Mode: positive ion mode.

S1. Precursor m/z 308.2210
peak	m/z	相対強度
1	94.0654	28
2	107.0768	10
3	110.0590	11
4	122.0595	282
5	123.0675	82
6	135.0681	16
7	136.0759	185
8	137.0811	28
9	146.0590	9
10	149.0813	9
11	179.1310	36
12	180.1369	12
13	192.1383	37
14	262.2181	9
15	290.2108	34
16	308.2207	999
C18H30NO3+; most likely C18H29NO3 as [M+H]+. No structure assigned. RT = 6.9 min.
Peak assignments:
94.0654: C6H8N+
122.0595: C7H8NO+ (C11H22O2 lost)
123.0675: C7H9NO+•
136.0759: C8H10NO+ (C10H20O2 lost)
192.1383: C12H18NO+ (C6H12O2 lost)
290.2108: C18H28NO2+ (H2O lost)
308.2207: precursor
Structure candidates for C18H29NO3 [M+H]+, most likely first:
1-hydroxy-12-(5-hydroxy-6-methylpyridin-2-yl)dodecan-6-one, Cc1nc(CCCCCCC(=O)CCCCCO)ccc1O 0.25
Cc1ccc(O)c(CCCCCCCCCCCC(=O)O)n1 (in silico) 0.05
not listed 0.70

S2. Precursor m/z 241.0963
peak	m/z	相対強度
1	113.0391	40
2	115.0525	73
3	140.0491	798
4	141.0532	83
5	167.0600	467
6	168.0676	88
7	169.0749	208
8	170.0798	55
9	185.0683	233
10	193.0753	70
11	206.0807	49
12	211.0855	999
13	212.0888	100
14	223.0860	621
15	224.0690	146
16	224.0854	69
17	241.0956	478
C14H13N2O2+; most likely C14H12N2O2 as [M+H]+. No structure assigned. RT = 6.7 min.
Peak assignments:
140.0491: C10H6N+ (C4H7NO2 lost)
167.0600: C11H7N2+ (C3H6O2 lost)
169.0749: C11H9N2+ (C3H4O2 lost)
193.0753: C13H9N2+ (CH4O2 lost)
211.0855: C13H11N2O+ (CH2O lost)
223.0860: C14H11N2O+ (H2O lost)
224.0690: C14H10NO2+ (NH3 lost)
241.0956: precursor
Structure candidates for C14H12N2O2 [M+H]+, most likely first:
3-hydroxy-1-(9H-pyrido[3,4-b]indol-1-yl)propan-1-one, O=C(CCO)c1nccc2c1[nH]c1ccccc12 (in silico) 0.19
not listed 0.81

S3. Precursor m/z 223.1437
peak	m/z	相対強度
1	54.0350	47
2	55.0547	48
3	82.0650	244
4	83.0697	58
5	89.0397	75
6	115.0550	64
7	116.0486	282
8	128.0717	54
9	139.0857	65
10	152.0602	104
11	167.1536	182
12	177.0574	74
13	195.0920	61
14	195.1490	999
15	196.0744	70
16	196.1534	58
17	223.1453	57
Composition C12H19N2O2+; not identified further. Likely class: Carboxylic acids and derivatives. RT = 5.7 min.
Peak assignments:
55.0547: C4H7+ (C8H12N2O2 lost)
82.0650: C5H8N+ (C7H11NO2 lost)
116.0486: C8H6N+ (C4H13NO2 lost)
139.0857: C7H11N2O+ (C5H8O lost)
167.1536: C10H19N2+ (C2O2 lost)
195.1490: C11H19N2O+ (CO lost)
223.1453: precursor

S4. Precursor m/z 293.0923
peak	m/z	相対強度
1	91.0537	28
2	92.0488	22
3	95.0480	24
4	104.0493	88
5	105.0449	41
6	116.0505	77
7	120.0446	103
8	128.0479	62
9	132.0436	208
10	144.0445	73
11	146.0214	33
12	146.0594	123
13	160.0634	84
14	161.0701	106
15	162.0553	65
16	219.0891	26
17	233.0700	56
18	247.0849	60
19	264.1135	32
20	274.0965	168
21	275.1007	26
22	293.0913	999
C17H13N2O3+; most likely C17H12N2O3 as [M+H]+. No structure assigned. RT = 6.3 min.
Peak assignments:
91.0537: C7H7+
92.0488: C6H6N+
95.0480: C6H7O+ (C11H6N2O2 lost)
104.0493: C7H6N+ (C10H7NO3 lost)
105.0449: C6H5N2+ (C11H8O3 lost)
120.0446: C7H6NO+ (C10H7NO2 lost)
132.0436: C8H6NO+ (C9H7NO2 lost)
144.0445: C9H6NO+ (C8H7NO2 lost)
146.0594: C9H8NO+ (C8H5NO2 lost)
160.0634: C9H8N2O+•
161.0701: C9H9N2O+ (C8H4O2 lost)
162.0553: C9H8NO2+ (C8H5NO lost)
233.0700: C15H9N2O+ (C2H4O2 lost)
247.0849: C16H11N2O+ (CH2O2 lost)
293.0913: precursor
Structure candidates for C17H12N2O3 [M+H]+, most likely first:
O=C1CC2(O)c3ccccc3N3C(=O)c4ccccc4N1C32 0.07
3-(1,2-benzoxazol-3-yl)-1-phenylpyrrolidine-2,5-dione, O=C1CC(c2noc3ccccc23)C(=O)N1c1ccccc1 0.05
not listed 0.88

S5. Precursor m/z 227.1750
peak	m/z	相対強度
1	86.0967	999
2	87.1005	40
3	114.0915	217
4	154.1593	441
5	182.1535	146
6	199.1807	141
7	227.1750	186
Composition C12H23N2O2+; not identified further. Likely class: Carboxylic acids and derivatives. RT = 5.9 min.
Peak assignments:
86.0967: C5H12N+ (C7H11NO2 lost)
114.0915: C6H12NO+ (C6H11NO lost)
154.1593: C10H20N+ (C2H3NO2 lost)
182.1535: C11H20NO+ (CH3NO lost)
199.1807: C11H23N2O+ (CO lost)
227.1750: precursor

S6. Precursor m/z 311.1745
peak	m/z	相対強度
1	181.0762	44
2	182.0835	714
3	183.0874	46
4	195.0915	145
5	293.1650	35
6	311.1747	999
C19H23N2O2+; most likely C19H22N2O2 as [M+H]+. No structure assigned. RT = 6.4 min.
Peak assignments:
181.0762: C12H9N2+ (C7H14O2 lost)
182.0835: C12H10N2+•
195.0915: C13H11N2+ (C6H12O2 lost)
293.1650: C19H21N2O+ (H2O lost)
311.1747: precursor
Structure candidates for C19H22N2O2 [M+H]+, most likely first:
O=C(O)CCCCCCCc1nccc2c1[nH]c1ccccc12 (in silico) 0.17
not listed 0.83

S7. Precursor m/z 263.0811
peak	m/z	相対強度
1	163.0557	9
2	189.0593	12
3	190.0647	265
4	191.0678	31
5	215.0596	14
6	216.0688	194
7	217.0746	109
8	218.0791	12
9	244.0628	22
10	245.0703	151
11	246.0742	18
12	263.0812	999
C16H11N2O2+; most likely C16H10N2O2 as [M+H]+. No structure assigned. RT = 6.3 min.
Peak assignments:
190.0647: C14H8N+ (C2H3NO2 lost)
217.0746: C15H9N2+ (CH2O2 lost)
245.0703: C16H9N2O+ (H2O lost)
263.0812: precursor
Structure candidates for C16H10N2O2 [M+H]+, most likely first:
5,8-dihydroquinolino[3,4-c]quinoline-6,7-dione, O=c1[nH]c2ccccc2c2c1c(=O)[nH]c1ccccc12 0.14
6H-indolo[2,3-b]quinoline-4-carboxylic acid, O=C(O)c1cccc2cc3c(nc12)[nH]c1ccccc13 0.08
5H-indolo[3,2-b]quinoline-11-carboxylic acid, O=C(O)c1c2nc3ccccc3c-2[nH]c2ccccc12 0.06
not listed 0.72

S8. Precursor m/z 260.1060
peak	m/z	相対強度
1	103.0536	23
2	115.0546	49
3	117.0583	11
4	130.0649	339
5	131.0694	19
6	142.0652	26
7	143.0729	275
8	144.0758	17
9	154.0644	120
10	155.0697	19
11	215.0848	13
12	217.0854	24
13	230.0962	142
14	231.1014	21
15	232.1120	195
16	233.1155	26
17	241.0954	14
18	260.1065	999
C18H14NO+; most likely C18H13NO as [M+H]+. No structure assigned. RT = 6.7 min.
Peak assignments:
103.0536: C8H7+ (C10H7NO lost)
115.0546: C9H7+ (C9H7NO lost)
130.0649: C9H8N+ (C9H6O lost)
142.0652: C10H8N+ (C8H6O lost)
143.0729: C10H9N+•
154.0644: C11H8N+ (C7H6O lost)
230.0962: C17H12N+ (CH2O lost)
232.1120: C17H14N+ (CO lost)
260.1065: precursor

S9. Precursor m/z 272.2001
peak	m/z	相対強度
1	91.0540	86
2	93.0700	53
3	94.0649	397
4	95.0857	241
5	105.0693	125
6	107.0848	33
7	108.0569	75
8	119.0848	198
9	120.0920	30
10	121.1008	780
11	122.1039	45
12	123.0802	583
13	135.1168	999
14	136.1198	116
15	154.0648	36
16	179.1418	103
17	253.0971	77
Composition C18H26NO+; not identified further. RT = 5.4 min.
Peak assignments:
91.0540: C7H7+ (C11H19NO lost)
93.0700: C7H9+ (C11H17NO lost)
94.0649: C6H8N+ (C12H18O lost)
95.0857: C7H11+ (C11H15NO lost)
105.0693: C8H9+ (C10H17NO lost)
119.0848: C9H11+ (C9H15NO lost)
121.1008: C9H13+ (C9H13NO lost)
123.0802: C8H11O+ (C10H15N lost)
135.1168: C10H15+ (C8H11NO lost)
179.1418: C12H19O+ (C6H7N lost)

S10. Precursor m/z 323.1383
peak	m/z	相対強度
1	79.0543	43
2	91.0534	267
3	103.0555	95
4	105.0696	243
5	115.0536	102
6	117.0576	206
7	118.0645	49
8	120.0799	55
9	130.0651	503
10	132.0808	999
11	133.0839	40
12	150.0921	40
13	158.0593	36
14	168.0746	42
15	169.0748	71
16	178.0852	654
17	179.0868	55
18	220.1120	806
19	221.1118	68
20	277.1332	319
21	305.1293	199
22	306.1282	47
C19H19N2O3+; most likely C19H18N2O3 as [M+H]+. No structure assigned. RT = 5.7 min.
Peak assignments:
79.0543: C6H7+
91.0534: C7H7+
105.0696: C8H9+
115.0536: C9H7+
117.0576: C8H7N+•
118.0645: C8H8N+
120.0799: C8H10N+
130.0651: C9H8N+ (C10H11NO3 lost)
132.0808: C9H10N+ (C10H9NO3 lost)
169.0748: C11H9N2+ (C8H10O3 lost)
178.0852: C10H12NO2+ (C9H7NO lost)
220.1120: C16H14N+ (C3H5NO3 lost)
277.1332: C18H17N2O+ (CH2O2 lost)
Structure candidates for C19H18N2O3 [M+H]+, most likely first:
O=C(CNC(Cc1ccccc1)C(=O)O)c1c[nH]c2ccccc12 (in silico) 0.19
not listed 0.81

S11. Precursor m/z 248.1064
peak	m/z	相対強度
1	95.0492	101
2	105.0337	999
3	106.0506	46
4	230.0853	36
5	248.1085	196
Composition C17H14NO+; not identified further. RT = 5.7 min.
Peak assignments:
95.0492: C6H7O+ (C11H7N lost)
105.0337: C7H5O+ (C10H9N lost)
248.1085: precursor

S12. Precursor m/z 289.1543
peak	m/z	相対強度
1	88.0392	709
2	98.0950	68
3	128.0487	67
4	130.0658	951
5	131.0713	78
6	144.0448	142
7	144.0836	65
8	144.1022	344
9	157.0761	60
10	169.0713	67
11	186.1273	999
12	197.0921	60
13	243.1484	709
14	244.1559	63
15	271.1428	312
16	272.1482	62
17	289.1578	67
C16H21N2O3+; most likely C16H20N2O3 as [M+H]+. No structure assigned. RT = 5.3 min.
Peak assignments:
88.0392: C3H6NO2+
128.0487: C9H6N+ (C7H15NO3 lost)
144.0448: C9H6NO+ (C7H15NO2 lost)
144.1022: C7H14NO2+ (C9H7NO lost)
157.0761: C10H9N2+ (C6H12O3 lost)
186.1273: C13H16N+ (C3H5NO3 lost)
197.0921: C9H13N2O3+ (C7H8 lost)
243.1484: C15H19N2O+ (CH2O2 lost)
271.1428: C16H19N2O2+ (H2O lost)
Structure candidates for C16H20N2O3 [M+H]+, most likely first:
CC(C)CC(NCC(=O)c1c[nH]c2ccccc12)C(=O)O (in silico) 0.17
not listed 0.83

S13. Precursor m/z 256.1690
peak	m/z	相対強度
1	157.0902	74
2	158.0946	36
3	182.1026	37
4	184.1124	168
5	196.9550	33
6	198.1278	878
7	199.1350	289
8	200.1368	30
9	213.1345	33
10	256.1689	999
Composition C17H22NO+; not identified further. RT = 5.4 min.
Peak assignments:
184.1124: C13H14N+ (C4H8O lost)
198.1278: C14H16N+ (C3H6O lost)
199.1350: C14H17N+•
256.1689: precursor

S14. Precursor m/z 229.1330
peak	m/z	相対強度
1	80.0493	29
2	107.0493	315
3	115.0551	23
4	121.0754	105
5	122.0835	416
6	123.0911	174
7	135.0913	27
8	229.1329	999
C14H17N2O+; most likely C14H16N2O as [M+H]+. No structure assigned. RT = 6.1 min.
Peak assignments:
80.0493: C5H6N+ (C9H11NO lost)
107.0493: C7H7O+ (C7H10N2 lost)
121.0754: C7H9N2+ (C7H8O lost)
122.0835: C7H10N2+•
123.0911: C7H11N2+ (C7H6O lost)
135.0913: C8H11N2+ (C6H6O lost)
229.1329: precursor

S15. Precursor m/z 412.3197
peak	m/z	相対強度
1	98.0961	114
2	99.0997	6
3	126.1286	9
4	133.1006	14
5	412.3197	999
Composition C27H42NO2+; not identified further. RT = 6.9 min.
Peak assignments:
98.0961: C6H12N+
133.1006: C10H13+
412.3197: precursor

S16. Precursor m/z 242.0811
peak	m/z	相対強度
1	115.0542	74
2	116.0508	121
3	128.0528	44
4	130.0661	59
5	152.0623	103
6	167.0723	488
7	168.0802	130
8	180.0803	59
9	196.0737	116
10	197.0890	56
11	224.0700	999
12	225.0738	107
C14H12NO3+; most likely C14H11NO3 as [M+H]+. No structure assigned. RT = 5.8 min.
Peak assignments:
115.0542: C9H7+ (C5H5NO3 lost)
152.0623: C12H8+•
167.0723: C12H9N+•
168.0802: C12H10N+ (C2H2O3 lost)
180.0803: C13H10N+ (CH2O3 lost)
224.0700: C14H10NO2+ (H2O lost)

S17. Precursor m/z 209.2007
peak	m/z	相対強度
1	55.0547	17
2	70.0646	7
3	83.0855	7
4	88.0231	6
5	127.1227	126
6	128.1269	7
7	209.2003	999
C13H25N2+; most likely C13H24N2 as [M+H]+. No structure assigned. RT = 6.0 min.
Peak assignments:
55.0547: C4H7+ (C9H18N2 lost)
70.0646: C4H8N+ (C9H17N lost)
83.0855: C6H11+ (C7H14N2 lost)
127.1227: C7H15N2+ (C6H10 lost)
209.2003: precursor

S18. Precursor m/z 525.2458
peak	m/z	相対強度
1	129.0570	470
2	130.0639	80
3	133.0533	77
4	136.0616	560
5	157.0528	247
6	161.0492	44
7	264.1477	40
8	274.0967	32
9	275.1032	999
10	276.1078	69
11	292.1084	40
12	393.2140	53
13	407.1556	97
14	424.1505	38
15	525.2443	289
No confident match or formula. RT = 6.4 min

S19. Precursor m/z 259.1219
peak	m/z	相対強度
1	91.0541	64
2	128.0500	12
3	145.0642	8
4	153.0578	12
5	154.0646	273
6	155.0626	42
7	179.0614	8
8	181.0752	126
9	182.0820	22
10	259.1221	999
C18H15N2+; most likely C18H14N2 as [M+H]+. No structure assigned. RT = 6.4 min.
Peak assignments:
91.0541: C7H7+ (C11H8N2 lost)
128.0500: C9H6N+ (C9H9N lost)
154.0646: C11H8N+ (C7H7N lost)
181.0752: C12H9N2+ (C6H6 lost)
259.1221: precursor
Structure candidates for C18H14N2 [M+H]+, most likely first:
1-benzyl-9H-pyrido[3,4-b]indole, c1ccc(Cc2nccc3c2[nH]c2ccccc23)cc1 0.25
Marinoquinoline C, c1ccc(Cc2nc3ccccc3c3cc[nH]c23)cc1 0.08
not listed 0.67

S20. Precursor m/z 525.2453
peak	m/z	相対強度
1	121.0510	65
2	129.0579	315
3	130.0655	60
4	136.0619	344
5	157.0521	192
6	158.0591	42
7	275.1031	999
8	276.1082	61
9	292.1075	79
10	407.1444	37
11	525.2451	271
No confident match or formula. RT = 6.5 min

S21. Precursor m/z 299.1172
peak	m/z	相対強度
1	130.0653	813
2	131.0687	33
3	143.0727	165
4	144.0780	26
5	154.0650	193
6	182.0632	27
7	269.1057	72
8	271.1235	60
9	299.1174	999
Ion formula probably C20H15N2O+. RT = 6.4 min.
Peak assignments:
130.0653: C9H8N+ (C11H7NO lost)
143.0727: C10H9N+•
154.0650: C11H8N+ (C9H7NO lost)
269.1057: C19H13N2+ (CH2O lost)
299.1174: precursor

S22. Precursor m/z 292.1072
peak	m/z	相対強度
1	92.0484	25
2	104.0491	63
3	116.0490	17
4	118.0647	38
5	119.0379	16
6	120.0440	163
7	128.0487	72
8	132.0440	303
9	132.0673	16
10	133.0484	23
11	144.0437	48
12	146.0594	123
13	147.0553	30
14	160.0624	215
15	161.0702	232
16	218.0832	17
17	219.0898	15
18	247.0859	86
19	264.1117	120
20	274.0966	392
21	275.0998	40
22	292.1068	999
C17H14N3O2+; most likely C17H13N3O2 as [M+H]+. No structure assigned. Likely class: Diazanaphthalenes. RT = 6.2 min.
Peak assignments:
92.0484: C6H6N+
104.0491: C7H6N+ (C10H8N2O2 lost)
116.0490: C8H6N+ (C9H8N2O2 lost)
118.0647: C8H8N+ (C9H6N2O2 lost)
120.0440: C7H6NO+ (C10H8N2O lost)
128.0487: C9H6N+ (C8H8N2O2 lost)
132.0440: C8H6NO+ (C9H8N2O lost)
144.0437: C9H6NO+ (C8H8N2O lost)
146.0594: C9H8NO+ (C8H6N2O lost)
147.0553: C8H7N2O+ (C9H7NO lost)
160.0624: C9H8N2O+•
161.0702: C9H9N2O+ (C8H5NO lost)
247.0859: C16H11N2O+ (CH3NO lost)
264.1117: C16H14N3O+ (CO lost)
274.0966: C17H12N3O+ (H2O lost)
292.1068: precursor
Structure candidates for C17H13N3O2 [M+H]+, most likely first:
O=C1Nc2ccccc2C1Cc1nc2ccccc2c(=O)[nH]1 (in silico) 0.13
O=c1c2ccccc2nc2n1C1Nc3ccccc3C1(O)C2 0.08
not listed 0.79

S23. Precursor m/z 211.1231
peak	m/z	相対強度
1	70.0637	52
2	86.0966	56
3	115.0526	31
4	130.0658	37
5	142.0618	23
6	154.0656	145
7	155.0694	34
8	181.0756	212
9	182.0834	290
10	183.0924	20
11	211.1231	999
Unknown. RT = 5.5 min

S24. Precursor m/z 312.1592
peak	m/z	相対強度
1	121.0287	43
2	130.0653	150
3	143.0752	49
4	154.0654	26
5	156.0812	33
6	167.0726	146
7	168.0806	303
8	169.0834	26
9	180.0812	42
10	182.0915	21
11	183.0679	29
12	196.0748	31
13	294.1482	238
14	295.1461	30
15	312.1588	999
Composition C19H22NO3+; not identified further. RT = 6.6 min.
Peak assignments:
121.0287: C7H5O2+ (C12H17NO lost)
130.0653: C9H8N+ (C10H14O3 lost)
154.0654: C11H8N+ (C8H14O3 lost)
156.0812: C11H10N+ (C8H12O3 lost)
167.0726: C12H9N+•
168.0806: C12H10N+ (C7H12O3 lost)
180.0812: C13H10N+ (C6H12O3 lost)
196.0748: C13H10NO+ (C6H12O2 lost)
294.1482: C19H20NO2+ (H2O lost)
312.1588: precursor

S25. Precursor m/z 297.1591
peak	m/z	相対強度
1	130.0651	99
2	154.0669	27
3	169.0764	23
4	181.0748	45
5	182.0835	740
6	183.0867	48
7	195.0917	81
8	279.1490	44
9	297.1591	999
C18H21N2O2+; most likely C18H20N2O2 as [M+H]+. No structure assigned. RT = 5.9 min.
Peak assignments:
130.0651: C9H8N+ (C9H13NO2 lost)
181.0748: C12H9N2+ (C6H12O2 lost)
182.0835: C12H10N2+•
195.0917: C13H11N2+ (C5H10O2 lost)
279.1490: C18H19N2O+ (H2O lost)
297.1591: precursor
Structure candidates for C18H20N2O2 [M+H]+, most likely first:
O=C(O)CCCCCCc1nccc2c1[nH]c1ccccc12 (in silico) 0.14
CC1(C)COC(Cc2nccc3c2[nH]c2ccccc23)OC1 0.10
not listed 0.76

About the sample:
MS platform: ESI-qQTOF Impact II
Study design: Streptomyces sp. BRA-346 was grown in A1 medium with chemical elicitors (ampicillin, sodium butyrate, procaine) or without, to test effects on secondary metabolism, especially epoxyketone peptides. Ethyl acetate extracts were profiled by UPLC-MS/MS with blank medium and DMSO controls.
Run type: medium control
Method: positive mode UPLC-MS/MS
Extract: ethyl acetate crude extract
Medium: A1 medium
Project: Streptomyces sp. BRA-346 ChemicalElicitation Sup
Tags: Marine Bacteria, Chemical Elicitation, Epoxyketone peptides, Proteasome inhibitors, Metabolomics, NP3_MS_Workflow
MassIVE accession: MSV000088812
